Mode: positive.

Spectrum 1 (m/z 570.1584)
VERY STRONG (>50%) | 243.0646 [C14H11O4+], 263.0544 [C13H11O6+], 271.0594 [C15H11O5+]
STRONG (15-50%) | 219.0646 [C12H11O4+], 227.0333 [C13H7O4+], 245.0438 [C13H9O5+], 273.0751 [C15H13O5+], 528.1905, 529.1932, 535.1223 [C28H23O11+ (loss of H2O + NH3)]
MEDIUM (4-15%) | 255.0646 [C15H11O4+], 299.0541 [C16H11O6+], 475.1006 [C26H19O9+ (loss of C2H9NO3)], 517.1120 [C28H21O10+ (loss of 2 H2O + NH3)]
Identity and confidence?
Ion C28H28NO12+, likely [M+NH4]+ of C28H24O12; structure open. It comes off at 315 s.

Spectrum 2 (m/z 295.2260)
VERY STRONG (>50%) | 67.0542 [C5H7+], 81.0697 [C6H9+], 93.0697 [C7H9+], 95.0853 [C7H11+], 277.2156 [C18H29O2+ (loss of H2O)]
STRONG (15-50%) | 69.0698 [C5H9+], 107.0853 [C8H11+], 109.1010 [C8H13+], 119.0853 [C9H11+], 121.1009, 123.1166 [C9H15+], 133.1009 [C10H13+], 147.1165 [C11H15+], 259.0946
Best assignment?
Level 3: related to FA 18:4, with +H2O (+18.0106 Da). Ion formula C18H31O3+. Probably water added: a hydrated form, or a less dehydrated ion of the same compound; the site is not known. The formula is firmer than the structure. It comes off at 325 s.

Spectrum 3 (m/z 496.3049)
VERY STRONG (>50%) | 168.1015 [C9H14NO2+], 329.2103 [C21H29O3+]
STRONG (15-50%) | 109.1010 [C8H13+], 189.1634 [C14H21+], 210.1485 [C12H20NO2+], 221.1167 [C13H17O3+], 356.2575 [C23H34NO2+], 496.3101 [precursor]
MEDIUM (4-15%) | 133.1009 [C10H13+], 141.0544 [C7H9O3+], 147.1165 [C11H15+], 203.1062 [C13H15O2+], 311.1998 [C21H27O2+], 330.2136
What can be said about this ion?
Best ion formula, uncertain: C30H42NO5+. It comes off at 335 s.

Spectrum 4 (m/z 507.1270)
VERY STRONG (>50%) | 471.1062 [C27H19O8+ (loss of 2 H2O)], 489.1173 [C27H21O9+ (loss of H2O)]
STRONG (15-50%) | 392.0654, 448.1279, 507.1285 [precursor]
MEDIUM (4-15%) | 336.0027, 456.0824, 472.1094, 490.1205
WEAK (<4%) | 205.0488, 233.0444, 345.0157, 393.0673, 449.1304
What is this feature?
Ion C27H23O10+, likely [M+H]+ of C27H22O10; structure open. It comes off at 336 s.
Chance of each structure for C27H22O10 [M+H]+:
COc1c2c(c(O)c3c1C(O)Cc1cc(CC(C)O)c(C(=O)O)c(O)c1-3)C(=O)c1cccc(O)c1C2=O, p=35%
something else, p=65%

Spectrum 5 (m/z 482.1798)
VERY STRONG (>50%) | 156.1016 [C8H14NO2+], 436.1741 [C25H26NO6+ (loss of CH2O2)]
STRONG (15-50%) | 283.0960 [C17H15O4+], 299.0905 [C17H15O5+], 422.1588 [C24H24NO6+ (loss of C2H4O2)], 464.1708 [C26H26NO7+ (loss of H2O)], 482.1812 [precursor]
MEDIUM (4-15%) | 57.0337 [C3H5O+], 86.0962 [C5H12N+], 253.0856 [C16H13O3+], 271.0958 [C16H15O4+], 323.0904 [C19H15O5+], 404.1479 [C24H22NO5+ (loss of C2H6O3)], 437.1735
Which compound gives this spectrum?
Composition C26H28NO8+; not identified further. It comes off at 351 s.

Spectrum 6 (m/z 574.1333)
VERY STRONG (>50%) | 255.0646 [C15H11O4+], 270.0754 [C15H12NO4+], 288.0859 [C15H14NO5+], 538.1119 [C30H20NO9+ (loss of 2 H2O)], 556.1221 [C30H22NO10+ (loss of H2O)]
STRONG (15-50%) | 243.0645 [C14H11O4+], 247.0594 [C13H11O5+], 282.0755 [C16H12NO4+], 496.1014 [C28H18NO8+ (loss of C2H6O3)], 510.1175 [C29H20NO8+ (loss of CH2O2 + H2O)], 514.1118 [C28H20NO9+ (loss of C2H4O2)], 528.1277 [C29H22NO9+ (loss of CH2O2)], 557.1113, 574.1323 [precursor]
What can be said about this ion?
Composition C30H24NO11+; not identified further. It comes off at 352 s.

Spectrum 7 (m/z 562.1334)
VERY STRONG (>50%) | 527.0960 [C29H19O10+ (loss of H2O + NH3)]
STRONG (15-50%) | 217.0490 [C12H9O4+], 243.0646 [C14H11O4+], 501.1177 [C28H21O9+ (loss of CH3NO2)], 528.0995, 545.1064 [C29H21O11+ (loss of NH3)]
MEDIUM (4-15%) | 191.0699 [C11H11O3+], 219.0645 [C12H11O4+], 235.0594 [C12H11O5+], 245.0446 [C13H9O5+], 271.0594 [C15H11O5+], 272.0666 [C15H12O5+•], 273.0746 [C15H13O5+], 499.1008 [C28H19O9+ (loss of CH5NO2)]
What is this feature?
Ion C29H24NO11+, likely [M+NH4]+ of C29H20O11; structure open. It comes off at 360 s.

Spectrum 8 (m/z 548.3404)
VERY STRONG (>50%) | 81.0697 [C6H9+], 95.0853 [C7H11+], 245.2259 [C18H29+], 263.2363 [C18H31O+], 337.2727 [C21H37O3+]
STRONG (15-50%) | 67.0542 [C5H7+], 83.0853 [C6H11+], 109.1010 [C8H13+], 121.1009, 123.1166 [C9H15+], 149.1322 [C11H17+], 161.1321 [C12H17+], 175.1478 [C13H19+], 351.1922
What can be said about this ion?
Ion C27H50NO10+, likely [M+NH4]+ of C27H46O10; structure open. Likely class: Fatty Acyls. It comes off at 393 s.

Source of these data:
Species: Alternaria
Instrument: Q Exactive
Preparation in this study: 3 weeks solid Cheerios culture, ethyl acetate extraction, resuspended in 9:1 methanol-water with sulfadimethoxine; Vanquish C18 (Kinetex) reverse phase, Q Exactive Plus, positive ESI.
Time: 3 weeks
Extract: ethyl acetate
Material: fungal culture extract
Method: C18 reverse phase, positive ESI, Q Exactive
Study: Chemical and Genetic Fungal Diversity
